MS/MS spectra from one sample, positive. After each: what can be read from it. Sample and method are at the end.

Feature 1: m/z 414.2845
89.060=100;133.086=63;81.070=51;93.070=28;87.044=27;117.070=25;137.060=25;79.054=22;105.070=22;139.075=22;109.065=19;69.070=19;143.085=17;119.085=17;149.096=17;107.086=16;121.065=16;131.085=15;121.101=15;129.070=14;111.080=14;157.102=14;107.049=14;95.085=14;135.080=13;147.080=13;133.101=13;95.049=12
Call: Fragments: 117.070 C9H9+, 93.070 C7H9+, 87.044 C4H7O2+, 81.070 C6H9+. Likely formula C22H36O6 ([M+NH4]+, ion C22H40NO6+). Estimated probability 0.99. tR 197 s.

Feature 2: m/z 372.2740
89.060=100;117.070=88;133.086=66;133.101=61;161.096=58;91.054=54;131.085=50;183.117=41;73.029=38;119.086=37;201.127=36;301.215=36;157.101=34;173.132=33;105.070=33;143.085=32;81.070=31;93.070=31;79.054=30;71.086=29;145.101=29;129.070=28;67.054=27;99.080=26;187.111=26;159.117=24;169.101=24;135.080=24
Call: Likely formula C20H34O5 ([M+NH4]+, ion C20H38NO5+). Estimated probability 0.92. tR 197 s.

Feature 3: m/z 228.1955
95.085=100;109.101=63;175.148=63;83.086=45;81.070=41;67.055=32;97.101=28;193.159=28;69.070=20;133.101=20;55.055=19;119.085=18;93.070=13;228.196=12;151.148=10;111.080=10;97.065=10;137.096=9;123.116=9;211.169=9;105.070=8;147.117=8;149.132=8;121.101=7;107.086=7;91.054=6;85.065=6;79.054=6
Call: Main product ions: 175.148 C13H19+, 109.101 C8H13+, 95.085 C7H11+, 83.086 C6H11+. The ion is C13H26NO2+. Estimated probability 1.00. tR 199 s.

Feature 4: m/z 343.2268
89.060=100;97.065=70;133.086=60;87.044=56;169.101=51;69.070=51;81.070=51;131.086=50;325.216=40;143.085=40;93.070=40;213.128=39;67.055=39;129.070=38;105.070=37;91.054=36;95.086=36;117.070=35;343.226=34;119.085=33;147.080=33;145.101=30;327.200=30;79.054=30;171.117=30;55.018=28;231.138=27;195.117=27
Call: Main product ions: 97.065 C6H9O+, 87.044 C4H7O2+. The ion is C22H31O3+. Estimated probability 1.00. tR 202 s.

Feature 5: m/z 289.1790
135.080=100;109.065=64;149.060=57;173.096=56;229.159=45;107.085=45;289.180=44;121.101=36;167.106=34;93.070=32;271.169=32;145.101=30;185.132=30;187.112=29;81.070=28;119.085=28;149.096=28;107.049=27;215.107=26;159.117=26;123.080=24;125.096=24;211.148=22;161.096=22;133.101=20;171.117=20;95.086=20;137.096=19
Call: Main product ions: 149.060 C9H9O2+, 135.080 C9H11O+, 109.065 C7H9O+. The ion is C18H25O3+. Estimated probability 1.00. tR 203 s.

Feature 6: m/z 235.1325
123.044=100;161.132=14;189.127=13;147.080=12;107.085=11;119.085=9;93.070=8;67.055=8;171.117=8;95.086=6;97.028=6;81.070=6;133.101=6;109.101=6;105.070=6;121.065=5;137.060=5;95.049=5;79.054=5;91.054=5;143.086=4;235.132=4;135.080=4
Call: Fragment formulas: 189.127 C13H17O+, 161.132 C12H17+, 123.044 C7H7O2+. The ion is C14H19O3+. Estimated probability 1.00. tR 203 s.

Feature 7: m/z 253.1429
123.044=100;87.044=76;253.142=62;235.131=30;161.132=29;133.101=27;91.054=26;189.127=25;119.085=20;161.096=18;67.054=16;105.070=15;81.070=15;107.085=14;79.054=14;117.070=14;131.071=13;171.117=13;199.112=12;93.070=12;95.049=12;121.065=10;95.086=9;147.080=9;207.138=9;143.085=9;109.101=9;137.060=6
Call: Main product ions: 189.127 C13H17O+, 161.132 C12H17+, 133.101 C10H13+, 123.044 C7H7O2+, 91.054 C7H7+, 87.044 C4H7O2+. The ion is C14H21O4+. Estimated probability 1.00. tR 204 s.

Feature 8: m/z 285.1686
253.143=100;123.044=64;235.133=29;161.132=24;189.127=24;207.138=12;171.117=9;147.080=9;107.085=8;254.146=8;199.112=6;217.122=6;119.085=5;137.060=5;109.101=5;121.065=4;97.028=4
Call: Fragment formulas: 253.143 C14H21O4+, 235.133 C14H19O3+, 207.138 C13H19O2+, 189.127 C13H17O+, 161.132 C12H17+, 123.044 C7H7O2+. Likely formula C15H24O5 ([M+H]+, ion C15H25O5+). Estimated probability 0.98. tR 207 s.

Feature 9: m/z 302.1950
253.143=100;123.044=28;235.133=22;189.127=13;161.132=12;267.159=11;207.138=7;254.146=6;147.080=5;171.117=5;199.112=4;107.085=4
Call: Fragments: 267.159 C15H23O4+, 253.143 C14H21O4+, 235.133 C14H19O3+, 189.127 C13H17O+, 161.132 C12H17+, 123.044 C7H7O2+. Likely formula C15H24O5 ([M+NH4]+, ion C15H28NO5+). Estimated probability 0.99. tR 207 s.

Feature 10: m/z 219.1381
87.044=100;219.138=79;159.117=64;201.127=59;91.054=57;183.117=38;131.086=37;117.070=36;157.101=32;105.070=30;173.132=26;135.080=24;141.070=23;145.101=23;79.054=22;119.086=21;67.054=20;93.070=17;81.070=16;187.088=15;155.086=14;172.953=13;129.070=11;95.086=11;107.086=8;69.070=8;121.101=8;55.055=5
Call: Peaks explained: 201.127 C14H17O+, 159.117 C12H15+, 91.054 C7H7+, 87.044 C4H7O2+. The ion is C14H19O2+. Estimated probability 1.00. tR 209 s.

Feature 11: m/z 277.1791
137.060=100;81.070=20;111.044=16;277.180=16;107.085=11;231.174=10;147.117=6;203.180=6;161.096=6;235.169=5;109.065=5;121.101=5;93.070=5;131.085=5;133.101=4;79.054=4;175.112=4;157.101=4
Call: Fragment formulas: 231.174 C16H23O+, 147.117 C11H15+, 137.060 C8H9O2+, 111.044 C6H7O2+, 107.085 C8H11+, 81.070 C6H9+. The ion is C17H25O3+. Estimated probability 1.00. tR 210 s.

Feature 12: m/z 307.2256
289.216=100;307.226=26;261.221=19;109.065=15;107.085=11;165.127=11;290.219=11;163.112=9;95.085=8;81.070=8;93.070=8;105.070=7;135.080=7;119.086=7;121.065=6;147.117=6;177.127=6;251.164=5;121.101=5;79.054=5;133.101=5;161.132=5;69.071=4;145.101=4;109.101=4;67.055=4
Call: Peaks explained: 289.216 C19H29O2+, 261.221 C18H29O+, 109.065 C7H9O+, 107.085 C8H11+. The ion is C19H31O3+. Estimated probability 1.00. tR 210 s.

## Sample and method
Source given for the study: environmental samples
Instrument: Q Exactive
Preparation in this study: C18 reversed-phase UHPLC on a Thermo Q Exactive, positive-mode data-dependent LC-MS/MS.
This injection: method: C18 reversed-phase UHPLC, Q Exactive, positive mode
Project: EMP 500 Metabolomics
